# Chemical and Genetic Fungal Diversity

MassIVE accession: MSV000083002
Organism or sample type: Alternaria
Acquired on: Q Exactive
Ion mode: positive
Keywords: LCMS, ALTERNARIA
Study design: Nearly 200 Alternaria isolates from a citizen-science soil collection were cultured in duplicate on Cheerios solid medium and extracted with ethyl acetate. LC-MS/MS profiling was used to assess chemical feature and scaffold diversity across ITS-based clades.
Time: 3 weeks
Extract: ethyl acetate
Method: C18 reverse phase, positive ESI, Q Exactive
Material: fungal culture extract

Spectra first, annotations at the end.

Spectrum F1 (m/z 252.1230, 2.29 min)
81.0335 9 C5H5O+
104.0342 7 C3H6NO3+
107.0491 9 C7H7O+
119.0729 4
120.0575 8
120.0807 14 C8H10N+
121.0649 7 C8H9O+
131.0491 4 C9H7O+
146.0963 56 C10H12N+
189.0543 5 C11H9O3+ (C2H9NO lost)
192.0653 5 C10H10NO3+ (C3H8O lost)
192.1018 100 C11H14NO2+ (C2H4O2 lost)
193.0496 14 C10H9O4+ (C3H9N lost)
193.1058 5
206.1175 70 C12H16NO2+ (CH2O2 lost)
207.1210 5
217.0495 15
235.0599 8
252.1228 24 precursor
Spectrum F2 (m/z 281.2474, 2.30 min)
55.0546 34 C4H7+
57.0702 37 C4H9+
67.0544 28 C5H7+
69.0700 100 C5H9+
71.0856 23 C5H11+
81.0699 61 C6H9+
83.0855 94 C6H11+
93.0698 22 C7H9+
95.0855 71 C7H11+
97.1012 100 C7H13+
107.0855 25 C8H11+
109.1012 46 C8H13+
111.1168 47 C8H15+
119.0854 25 C9H11+
121.1012 27 C9H13+
123.1167 24 C9H15+
133.1012 35 C10H13+
135.1169 24 C10H15+
147.1170 33 C11H15+
149.1325 23 C11H17+
161.1324 30
163.1481 19 C12H19+
165.1273 17 C11H17O+
175.1483 28
189.1638 17
245.2263 64 C18H29+ (2 H2O lost)
258.0914 22
263.2371 54 C18H31O+ (H2O lost)
Spectrum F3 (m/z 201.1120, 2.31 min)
57.0702 4
67.0543 7 C5H7+
71.0492 5
79.0542 12 C6H7+
81.0699 5 C6H9+
91.0542 4
93.0699 15 C7H9+
95.0855 9 C7H11+
97.0648 8 C6H9O+
109.1012 27
111.0805 9 C7H11O+ (C3H6O3 lost)
119.0855 27 C9H11+ (CH6O4 lost)
121.1011 7 C9H13+ (CH4O4 lost)
123.0441 5
123.0803 5 C8H11O+ (C2H6O3 lost)
125.0233 8
137.0961 47 C9H13O+ (CH2O2 + H2O lost)
147.0804 12 C10H11O+ (3 H2O lost)
155.1067 100 C9H15O2+ (CH2O2 lost)
156.1105 5
157.0574 7
158.0811 10
159.0929 6
165.0910 46 C10H13O2+ (2 H2O lost)
183.1022 23 C10H15O3+ (H2O lost)
201.1127 20 precursor
Spectrum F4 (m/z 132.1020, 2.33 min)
69.0700 10 C5H9+ (CH5NO2 lost)
86.0964 100 C5H12N+ (CH2O2 lost)
91.0542 8
105.0699 22
122.0191 4
132.1017 5 precursor
Spectrum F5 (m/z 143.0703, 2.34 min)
55.0181 7 C3H3O+ (C4H8O2 lost)
55.0546 15 C4H7+ (C3H4O3 lost)
69.0336 10 C4H5O+ (C3H6O2 lost)
69.0700 54 C5H9+ (C2H2O3 lost)
70.0652 8
72.0808 6
79.0180 18 C5H3O+ (C2H8O2 lost)
79.0543 14 C6H7+ (CH2O2 + H2O lost)
81.0699 11 C6H9+ (CH2O3 lost)
83.0491 100 C5H7O+ (C2H4O2 lost)
83.0853 7
84.0445 7
84.0526 6
84.0807 7
84.9597 10
88.0232 9
97.0078 6
97.0284 23 C5H5O2+ (C2H6O lost)
97.0648 53 C6H9O+ (CH2O2 lost)
97.1012 11
98.0601 26
100.0392 10
115.0388 9 C5H7O3+ (C2H4 lost)
120.0236 52
125.0233 65
125.0597 37 C7H9O2+ (H2O lost)
125.0961 6
143.0705 11 precursor
Spectrum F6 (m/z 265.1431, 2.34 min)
69.0700 28 C5H9+
81.0336 38 C5H5O+
81.0699 53 C6H9+
83.0492 33 C5H7O+
83.0855 31 C6H11+
93.0700 32 C7H9+
95.0856 59 C7H11+
97.1011 26 C7H13+
99.0440 27 C5H7O2+
102.0915 28
107.0856 28 C8H11+
109.1012 33 C8H13+
119.0855 35 C9H11+
121.1012 34 C9H13+
123.1168 29 C9H15+
125.0058 28
135.0807 31 C9H11O+
135.1169 32 C10H15+
139.0392 51 C7H7O3+
159.1167 31 C12H15+
168.0781 100 C9H12O3+•
175.0754 43 C11H11O2+ (C4H10O2 lost)
187.1118 32 C13H15O+ (C2H6O3 lost)
193.0860 39 C11H13O3+ (C4H8O lost)
203.1067 48 C13H15O2+ (C2H6O2 lost)
219.0653 26
247.1324 34 C15H19O3+ (H2O lost)
265.1433 89 precursor
Spectrum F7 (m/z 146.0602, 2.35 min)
71.0491 2
85.0282 2
91.0543 8 C7H7+ (C2HNO lost)
99.0442 8
100.0758 4
100.1122 4
103.0540 3 C8H7+ (HNCO lost)
105.0700 3
117.0698 3
118.0651 32 C8H8N+ (CO lost)
119.0488 3 C8H7O+ (HCN lost)
119.0683 2
119.0856 7
122.0193 18
124.0148 2
127.0390 2
128.0499 3 C9H6N+ (H2O lost)
129.0699 2
146.0601 100 precursor
Spectrum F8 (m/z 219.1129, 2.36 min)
84.0444 9 C4H6NO+
86.0964 7
125.0597 4 C7H9O2+ (C5H6N2 lost)
132.0808 7 C9H10N+ (C3H5NO2 lost)
143.0703 22
159.0917 62 C10H11N2+ (C2H4O2 lost)
160.0757 100 C10H10NO+ (C2H5NO lost)
161.0791 6
177.1023 37 C10H13N2O+ (C2H2O lost)
201.1026 30 C12H13N2O+ (H2O lost)
219.1142 21 precursor

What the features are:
F1 (252.1230): C13H18NO4+; most likely C13H17NO4 as [M+H]+. No structure assigned. (p = 0.99)
F2 (281.2474): Composition C18H33O2+; not identified further.
F3 (201.1120): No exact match. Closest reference: Sebacic acid, O=C(O)CCCCCCCCC(=O)O ([M+H-H2O]+ 185.1172), shifted by +15.9949 (+O). 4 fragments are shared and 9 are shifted. Ion formula C10H17O4+. Treat the relationship as a lead only.
F4 (132.1020): C6H14NO2+; most likely C6H13NO2 as [M+H]+. No structure assigned. (p = 1.00).
Candidates for C6H13NO2 [M+H]+, with the chance of each: Leucine, CC(C)CC(N)C(=O)O (0.15); Isoleucine, CCC(C)C(N)C(=O)O (0.04); Norleucine, CCCCC(N)C(=O)O (0.04); none of these (0.77)
F5 (143.0703): Composition C7H11O3+; not identified further.
F6 (265.1431): Composition C15H21O4+; not identified further.
F7 (146.0602): Composition C9H8NO+; not identified further. Class: Indoles and derivatives. (p = 1.00)
F8 (219.1129): C12H15N2O2+; most likely C12H14N2O2 as [M+H]+. No structure assigned.
